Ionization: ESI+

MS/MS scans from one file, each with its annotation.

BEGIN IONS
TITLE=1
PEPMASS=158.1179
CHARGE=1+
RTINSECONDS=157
158.118 50 C8H16NO2+ (precursor)
141.959 2
141.092 3
140.107 4 C8H14NO+ (H2O lost)
135.946 4
131.975 6
128.951 8
127.095 5
126.092 59 C7H12NO+ (CH4O lost)
125.003 9
113.964 21
113.096 21 C7H13O+ (CH3NO lost)
109.065 3
106.992 13
99.100 7
98.097 100 C6H12N+ (C2H4O2 lost)
97.008 4
90.948 3
86.097 3
85.065 3
84.089 7
83.086 98 C6H11+ (C2H5NO2 lost)
81.070 8 C6H9+ (C2H7NO2 lost)
78.997 3
72.937 4
70.066 4 C4H8N+ (C4H8O2 lost)
69.034 3
56.058 4
55.935 4
55.055 87 C4H7+
END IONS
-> Ion C8H16NO2+, likely [M+H]+ of C8H15NO2; structure open.

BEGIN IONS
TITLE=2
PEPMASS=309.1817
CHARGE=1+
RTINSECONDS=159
309.182 12 C16H25N2O4+ (precursor)
294.113 6
291.135 4
275.092 8
249.160 4 C14H21N2O2+ (C2H4O2 lost)
234.092 3
188.071 7
175.087 7
146.118 27 C7H16NO2+
144.102 3 C7H14NO2+
137.080 9
136.076 100 C8H10NO+
130.066 15
126.092 3
120.081 4 C8H10N+
119.050 5 C8H7O+
107.049 6
91.054 3 C7H7+
86.097 26 C5H12N+
84.081 5 C5H10N+
81.034 3
70.066 4 C4H8N+
58.066 4
END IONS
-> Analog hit: H-Tyr-Leu-OH | CC(C)CC(NC(=O)C(N)Cc1ccc(O)cc1)C(=O)O | [M+H]+ | delta +14.0157 | +CH2. Likely C16H24N2O4, observed as [M+H]+. The scaffold is a hypothesis.

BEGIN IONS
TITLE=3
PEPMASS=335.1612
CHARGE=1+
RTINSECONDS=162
335.162 18 C17H23N2O5+ (precursor)
317.150 17 C17H21N2O4+ (H2O lost)
302.150 8
290.187 9
289.155 18 C16H21N2O3+ (CH2O2 lost)
275.140 6 C15H19N2O3+ (C2H4O2 lost)
267.054 12
257.129 4 C15H17N2O2+ (C2H6O3 lost)
248.066 7
223.108 5 C11H15N2O3+
219.150 6 C13H19N2O+
214.108 12 C10H16NO4+
210.113 5 C11H16NO3+
196.098 9 C10H14NO3+
195.085 10
194.082 85 C10H12NO3+
177.103 5 C10H13N2O+
176.071 6 C10H10NO2+
168.102 4 C9H14NO2+
167.090 9
166.087 100 C9H12NO2+
157.134 9 C8H17N2O+
150.092 5 C9H12NO+
148.076 42 C9H10NO+
142.087 12 C7H12NO2+
138.092 5 C8H12NO+
130.087 6 C6H12NO2+
129.103 12 C6H13N2O+
124.076 31 C7H10NO+
121.065 5 C8H9O+
120.081 17 C8H10N+
86.097 54 C5H12N+
84.081 20 C5H10N+
72.081 8 C4H10N+
70.066 9 C4H8N+
69.070 5 C5H9+
END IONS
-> Ion C17H23N2O5+, likely [M+H]+ of C17H22N2O5; structure open.

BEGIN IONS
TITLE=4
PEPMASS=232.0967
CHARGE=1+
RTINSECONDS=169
204.102 3
187.095 14
186.092 100 C12H12NO+ (CH2O2 lost)
184.076 3
174.128 6
131.050 5 C9H7O+
120.081 2
103.054 3
END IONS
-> The ion is C13H14NO3+. Likely class: Carboxylic acids and derivatives.
Structure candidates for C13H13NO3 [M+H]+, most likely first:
  2-(furan-2-ylamino)-3-phenylpropanoic acid, O=C(O)C(Cc1ccccc1)Nc1ccco1, p=0.08
  O=C(O)C(Cc1ccccc1)N1CC=CC1=O (in silico), p=0.04
  other, p=0.88

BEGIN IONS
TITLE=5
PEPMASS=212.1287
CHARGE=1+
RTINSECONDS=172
212.129 12 C11H18NO3+ (precursor)
196.134 5
195.122 13
194.118 100 C11H16NO2+ (H2O lost)
194.090 5
193.123 3
193.087 13
166.123 21 C10H16NO+ (CH2O2 lost)
166.095 3
165.091 7 C10H13O2+ (CH5NO lost)
152.107 12 C9H14NO+ (C2H4O2 lost)
150.064 3
149.096 3
149.060 12 C9H9O2+ (C2H9NO lost)
141.055 3
138.128 17 C9H16N+ (C2H2O3 lost)
135.117 3
133.102 4
126.092 27 C7H12NO+ (C4H6O2 lost)
124.113 12 C8H14N+ (C3H4O3 lost)
124.076 3
123.044 9 C7H7O2+ (C4H11NO lost)
121.102 3
107.086 3
105.070 3
98.060 7 C5H8NO+
97.101 9 C7H13+
95.049 5 C6H7O+
93.070 3
88.076 4 C4H10NO+
86.097 3
83.086 17 C6H11+
81.070 4
81.034 7 C5H5O+
69.070 3
55.055 14 C4H7+
END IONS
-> Ion C11H18NO3+, likely [M+H]+ of C11H17NO3; structure open.

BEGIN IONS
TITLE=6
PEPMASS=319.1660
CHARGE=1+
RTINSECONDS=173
319.166 100 C17H23N2O4+ (precursor)
303.171 5
302.158 18
302.139 6 C17H20NO4+ (NH3 lost)
301.155 77 C17H21N2O3+ (H2O lost)
283.144 15 C17H19N2O2+ (2 H2O lost)
283.108 6
273.160 6 C16H21N2O2+ (CH2O2 lost)
258.169 11
257.165 56 C16H21N2O+ (CH2O3 lost)
256.134 6 C16H18NO2+ (CH5NO2 lost)
247.145 8 C14H19N2O2+ (C3H4O2 lost)
246.137 12 C14H18N2O2+•
241.098 5 C14H13N2O2+ (C3H10O2 lost)
239.107 26 C16H15O2+ (CH8N2O2 lost)
196.098 70 C10H14NO3+
195.090 14 C10H13NO3+•
194.082 5 C10H12NO3+
180.102 9 C10H14NO2+
178.087 18 C10H12NO2+
164.071 9 C9H10NO2+
159.092 11 C10H11N2+
150.092 17 C9H12NO+
138.092 6 C8H12NO+
137.060 5 C8H9O2+
136.076 8 C8H10NO+
133.065 15 C9H9O+
126.092 17 C7H12NO+
124.076 21 C7H10NO+
121.065 14 C8H9O+
120.081 6 C8H10N+
108.081 7 C7H10N+
107.049 5 C7H7O+
86.097 19 C5H12N+
83.086 8 C6H11+
55.055 5 C4H7+
END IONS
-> The ion is C17H23N2O4+.

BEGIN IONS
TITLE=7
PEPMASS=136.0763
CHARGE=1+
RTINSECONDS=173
136.076 100 C8H10NO+ (precursor)
128.951 5
126.055 4
119.050 1
118.065 11 C8H8N+ (H2O lost)
108.081 5 C7H10N+ (CO lost)
107.086 2
95.086 3
95.049 3 C6H7O+ (C2H3N lost)
93.070 8 C7H9+ (HNCO lost)
91.054 47 C7H7+ (CH3NO lost)
81.070 5 C6H9+ (C2HNO lost)
73.065 1
67.055 1
END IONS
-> The ion is C8H10NO+.

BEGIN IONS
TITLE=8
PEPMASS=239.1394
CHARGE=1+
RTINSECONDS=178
239.139 7 C12H19N2O3+ (precursor)
221.129 4
195.150 6 C11H19N2O+ (CO2 lost)
178.123 2
150.092 2
134.097 2
127.095 8
126.092 100 C7H12NO+
105.070 7 C8H9+
95.086 3
84.089 3
83.086 51 C6H11+
81.070 2
55.055 35 C4H7+
END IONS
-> The ion is C12H19N2O3+.

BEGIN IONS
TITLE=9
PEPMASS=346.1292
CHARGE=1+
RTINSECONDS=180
319.101 10
318.098 37 C16H16NO6+ (C2H4 lost)
301.091 19
300.087 100 C16H14NO5+ (C2H6O lost)
90.977 8
64.978 13
END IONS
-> Ion C18H20NO6+, likely [M+H]+ of C18H19NO6; structure open.

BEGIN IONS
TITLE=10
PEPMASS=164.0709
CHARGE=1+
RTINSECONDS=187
164.071 29 C9H10NO2+ (precursor)
140.071 2
137.080 9
136.076 100 C8H10NO+ (CO lost)
120.081 6 C8H10N+ (CO2 lost)
89.060 3
57.070 3
END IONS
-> The ion is C9H10NO2+.

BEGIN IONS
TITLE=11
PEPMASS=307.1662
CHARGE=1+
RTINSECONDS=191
307.166 18 C16H23N2O4+ (precursor)
291.196 13
291.122 8
290.158 20
290.139 25 C16H20NO4+ (NH3 lost)
289.155 100 C16H21N2O3+ (H2O lost)
289.105 8
273.132 7
272.129 46 C16H18NO3+ (H2O + NH3 lost)
247.131 7
244.134 20 C15H18NO2+ (CH5NO2 lost)
230.118 16 C14H16NO2+ (C2H7NO2 lost)
216.102 7 C13H14NO2+ (C3H9NO2 lost)
182.109 8
181.106 53
180.102 39 C10H14NO2+
166.123 10 C10H16NO+
166.087 11 C9H12NO2+
164.071 35 C9H10NO2+
152.071 30 C8H10NO2+
150.055 72 C8H8NO2+
140.108 24 C8H14NO+
138.092 57 C8H12NO+
126.128 7 C8H16N+
126.092 18 C7H12NO+
124.076 9 C7H10NO+
122.060 45 C7H8NO+
121.102 7 C9H13+
108.045 17 C6H6NO+
107.086 7 C8H11+
99.081 9 C6H11O+
97.065 25 C6H9O+
95.086 14 C7H11+
86.097 7 C5H12N+
83.086 9 C6H11+
81.070 15 C6H9+
END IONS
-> Tentative composition C16H23N2O4+.

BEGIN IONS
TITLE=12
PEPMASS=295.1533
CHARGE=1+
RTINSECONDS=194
295.151 12
273.042 15
267.101 7
261.112 4
260.137 4
259.133 22 C16H19O3+ (2 H2O lost)
255.031 7
242.126 4
241.123 27 C16H17O2+ (3 H2O lost)
224.115 4
223.112 20 C16H15O+ (H8O4 lost)
213.128 3
189.055 4
159.081 6 C11H11O+
157.065 5 C11H9O+
150.063 10
149.060 100 C9H9O2+
148.084 6
147.081 49 C10H11O+
145.065 4
133.065 22 C9H9O+
131.071 13 C6H11O3+
122.068 4
121.065 52 C8H9O+
113.060 23 C6H9O2+
107.086 4 C8H11+
107.049 18 C7H7O+
101.060 6 C5H9O2+
97.065 3
95.086 4
95.049 11 C6H7O+
93.070 7 C7H9+
85.065 8 C5H9O+
81.070 7 C6H9+
67.055 14 C5H7+
55.055 4 C4H7+
END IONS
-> The ion is C16H23O5+.

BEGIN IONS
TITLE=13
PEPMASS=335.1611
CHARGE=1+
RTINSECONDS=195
304.138 12
303.134 59 C16H19N2O4+ (CH4O lost)
286.127 10
285.124 51 C16H17N2O3+ (CH6O2 lost)
259.145 5 C15H19N2O2+ (C2H4O3 lost)
258.132 18
257.129 100 C15H17N2O2+ (C2H6O3 lost)
243.113 8 C14H15N2O2+ (C3H8O3 lost)
229.134 9 C14H17N2O+
214.123 2
210.113 11 C11H16NO3+
END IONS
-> Ion C17H23N2O5+, likely [M+H]+ of C17H22N2O5; structure open.

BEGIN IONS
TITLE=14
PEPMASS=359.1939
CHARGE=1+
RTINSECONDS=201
359.195 100 C18H28N2NaO4+ (precursor)
342.188 12
341.184 47 C18H26N2NaO3+ (H2O lost)
330.188 6
329.185 32 C17H26N2NaO3+ (CH2O lost)
325.201 4
314.139 4
307.191 9 C18H27O4+ (HN2Na lost)
295.072 4
289.180 28 C18H25O3+ (H3N2NaO lost)
271.170 9 C18H23O2+ (H5N2NaO2 lost)
230.121 17
216.100 14 C11H15NNaO2+
204.100 15 C10H15NNaO2+
177.056 4 C10H9O3+
148.074 12 C7H11NNaO+
147.117 4 C11H15+
137.060 4 C8H9O2+
135.081 8 C9H11O+
132.012 6
123.081 9 C8H11O+
121.102 4 C9H13+
119.086 4 C9H11+
109.102 9 C8H13+
107.086 12 C8H11+
95.086 9 C7H11+
93.070 7 C7H9+
91.054 4 C7H7+
86.097 4 C5H12N+
83.086 4 C6H11+
81.070 12 C6H9+
79.055 7 C6H7+
69.070 4 C5H9+
67.055 4 C5H7+
END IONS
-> Ion C18H28N2NaO4+, likely [M+Na]+ of C18H28N2O4; structure open.

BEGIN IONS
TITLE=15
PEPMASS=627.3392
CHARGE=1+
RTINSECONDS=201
503.259 5
502.256 19 C26H36N3O7+
484.245 5 C26H34N3O6+
466.235 8 C26H32N3O5+
378.175 22
377.171 100 C19H25N2O6+
360.165 2
359.161 16 C19H23N2O5+
345.145 3
344.169 2
343.164 8
324.156 6 C15H22N3O5+
303.171 4
301.155 5 C17H21N2O3+
301.130 7
299.140 5 C17H19N2O3+
181.106 4
180.102 67 C10H14NO2+
168.102 2
166.087 5 C9H12NO2+
126.092 12 C7H12NO+
120.081 3
86.097 11 C5H12N+
84.081 4
83.086 5 C6H11+
70.066 7 C4H8N+
55.055 5 C4H7+
END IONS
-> Ion C33H47N4O8+, likely [M+H]+ of C33H46N4O8; structure open. Likely class: Tetrapyrroles and derivatives.

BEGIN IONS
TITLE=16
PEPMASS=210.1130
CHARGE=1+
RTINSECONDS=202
210.113 100 C11H16NO3+ (precursor)
195.090 3 C10H13NO3+•
194.118 2
193.123 1
192.103 1 C11H14NO2+ (H2O lost)
182.118 2 C10H16NO2+ (CO lost)
178.050 1
166.123 1 C10H16NO+ (CO2 lost)
165.111 2
164.107 19 C10H14NO+ (CH2O2 lost)
151.100 2
151.095 1
150.092 13 C9H12NO+ (C2H4O2 lost)
147.117 1
137.079 1
136.113 1
136.076 10 C8H10NO+ (C3H6O2 lost)
133.102 1 C10H13+ (CH3NO3 lost)
126.092 2 C7H12NO+ (C4H4O2 lost)
122.097 1
120.081 1 C8H10N+ (C3H6O3 lost)
113.964 1
107.086 1
105.070 1
95.086 1
95.049 1
93.070 1
91.054 1 C7H7+
83.086 1 C6H11+
83.049 1 C5H7O+
81.070 1 C6H9+
81.034 1 C5H5O+
75.027 1
55.055 1 C4H7+
END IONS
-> The ion is C11H16NO3+.

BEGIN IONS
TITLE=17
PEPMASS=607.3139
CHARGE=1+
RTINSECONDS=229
589.303 2
466.231 3
465.225 8
464.219 11 C26H30N3O5+
421.237 3
406.213 4
392.198 2
348.208 8 C22H26N3O+
346.192 7 C22H24N3O+
333.184 4
305.150 17 C16H21N2O4+
304.174 3
303.171 17 C17H23N2O3+
302.159 19
301.155 100 C17H21N2O3+
299.140 9 C17H19N2O3+
289.155 3
287.139 13 C16H19N2O3+
279.194 4
278.191 18 C20H24N+
273.160 3
245.129 4
233.133 3
181.106 4
180.102 77 C10H14NO2+
168.102 3
166.087 2
136.113 2
124.076 4 C7H10NO+
89.060 3
END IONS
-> Ion C33H43N4O7+, likely [M+H]+ of C33H42N4O7; structure open.

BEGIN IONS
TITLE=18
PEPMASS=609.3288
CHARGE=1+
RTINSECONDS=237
306.153 6
305.186 4 C17H25N2O3+
305.150 34 C16H21N2O4+
303.172 3
302.159 15
301.155 50 C17H21N2O3+
293.186 10 C16H25N2O3+
288.143 5
287.139 27 C16H19N2O3+
275.176 4
245.129 6 C14H17N2O2+
181.106 11
180.102 100 C10H14NO2+
168.102 19 C9H14NO2+
166.087 4 C9H12NO2+
150.092 6 C9H12NO+
126.092 4 C7H12NO+
108.081 2
END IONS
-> The ion is C33H45N4O7+. Likely class: Tetrapyrroles and derivatives.
